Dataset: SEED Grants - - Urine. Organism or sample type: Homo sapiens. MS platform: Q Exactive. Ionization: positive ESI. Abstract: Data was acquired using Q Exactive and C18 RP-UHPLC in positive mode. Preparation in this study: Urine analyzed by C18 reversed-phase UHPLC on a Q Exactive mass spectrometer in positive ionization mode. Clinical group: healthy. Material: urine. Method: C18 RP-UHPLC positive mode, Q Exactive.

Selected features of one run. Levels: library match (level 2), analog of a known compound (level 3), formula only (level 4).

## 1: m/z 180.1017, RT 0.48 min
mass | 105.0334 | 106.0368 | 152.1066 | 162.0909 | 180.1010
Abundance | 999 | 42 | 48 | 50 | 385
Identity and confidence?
Composition C10H14NO2+; not identified further. (p = 1.00).
Peak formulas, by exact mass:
  105.0334 = C7H5O+ (C3H9NO lost)
  152.1066 = C9H14NO+ (CO lost)
  162.0909 = C10H12NO+ (H2O lost)
  180.1010 = C10H14NO2+ (precursor)

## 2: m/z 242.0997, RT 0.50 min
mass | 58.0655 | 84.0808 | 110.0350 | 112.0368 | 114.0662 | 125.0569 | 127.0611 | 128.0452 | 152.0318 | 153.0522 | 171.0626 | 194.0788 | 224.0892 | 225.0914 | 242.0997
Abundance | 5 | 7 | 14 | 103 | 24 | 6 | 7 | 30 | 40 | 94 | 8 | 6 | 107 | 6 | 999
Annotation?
Tentative: pantothenic acid (C9H17NO5, [M+Na]+), OC(C(=O)NCCC(=O)O)C(C)(C)CO, or a close isomer.
Peak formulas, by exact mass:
  112.0368 = C3H7NNaO2+ (C6H10O3 lost)
  153.0522 = C6H10NaO3+ (C3H7NO2 lost)
  171.0626 = C6H12NaO4+ (C3H5NO lost)
  194.0788 = C8H13NNaO3+ (CH4O2 lost)
  224.0892 = C9H15NNaO4+ (H2O lost)
  242.0997 = C9H17NNaO5+ (precursor)

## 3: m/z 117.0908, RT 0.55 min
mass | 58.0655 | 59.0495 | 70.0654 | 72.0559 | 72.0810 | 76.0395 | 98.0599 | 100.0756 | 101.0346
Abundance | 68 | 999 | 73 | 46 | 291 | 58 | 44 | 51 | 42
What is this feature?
Composition C6H13O2+; not identified further. (p = 1.00).
Peak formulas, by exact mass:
  59.0495 = C3H7O+ (C3H6O lost)

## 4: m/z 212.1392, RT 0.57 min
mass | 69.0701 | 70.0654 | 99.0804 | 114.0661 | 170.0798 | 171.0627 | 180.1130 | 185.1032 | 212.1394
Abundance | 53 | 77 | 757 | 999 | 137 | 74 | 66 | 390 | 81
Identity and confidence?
Composition C10H18N3O2+; not identified further. (p = 0.99).
Peak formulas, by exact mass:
  69.0701 = C5H9+ (C5H9N3O2 lost)
  70.0654 = C4H8N+ (C6H10N2O2 lost)
  99.0804 = C6H11O+ (C4H7N3O lost)
  114.0661 = C4H8N3O+ (C6H10O lost)
  180.1130 = C9H14N3O+ (CH4O lost)
  212.1394 = C10H18N3O2+ (precursor)

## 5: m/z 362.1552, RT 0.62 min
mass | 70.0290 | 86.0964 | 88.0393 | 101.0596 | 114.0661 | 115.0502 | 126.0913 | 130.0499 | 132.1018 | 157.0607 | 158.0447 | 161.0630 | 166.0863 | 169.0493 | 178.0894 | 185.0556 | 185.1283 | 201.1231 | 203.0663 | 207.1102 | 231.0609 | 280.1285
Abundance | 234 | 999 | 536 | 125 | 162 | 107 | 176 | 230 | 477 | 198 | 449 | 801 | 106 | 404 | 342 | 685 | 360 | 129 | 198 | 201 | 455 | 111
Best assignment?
Ion C14H24N3O8+, likely [M+H]+ of C14H23N3O8; structure open. Likely class: Polypeptides. (p = 0.98).
Chance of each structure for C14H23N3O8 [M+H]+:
  0.13 Asp-Asp-Ile, CCC(C)C(NC(=O)C(CC(=O)O)NC(=O)C(N)CC(=O)O)C(=O)O
  0.11 Asp-Asp-Leu, CC(C)CC(NC(=O)C(CC(=O)O)NC(=O)C(N)CC(=O)O)C(=O)O
  0.76 other
Peak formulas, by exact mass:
  70.0290 = C3H4NO+
  86.0964 = C5H12N+
  88.0393 = C3H6NO2+
  101.0596 = C5H9O2+
  114.0661 = C4H8N3O+
  115.0502 = C4H7N2O2+
  126.0913 = C7H12NO+
  130.0499 = C5H8NO3+
  132.1018 = C6H14NO2+
  157.0607 = C6H9N2O3+
  158.0447 = C6H8NO4+
  166.0863 = C9H12NO2+ (C5H12N2O6 lost)
  169.0493 = C8H9O4+ (C6H15N3O4 lost)
  185.0556 = C7H9N2O4+ (C7H15NO4 lost)
  185.1283 = C9H17N2O2+ (C5H7NO6 lost)
  201.1231 = C9H17N2O3+ (C5H7NO5 lost)
  203.0663 = C7H11N2O5+ (C7H13NO3 lost)
  231.0609 = C8H11N2O6+ (C6H13NO2 lost)
  280.1285 = C13H18N3O4+ (CH6O4 lost)
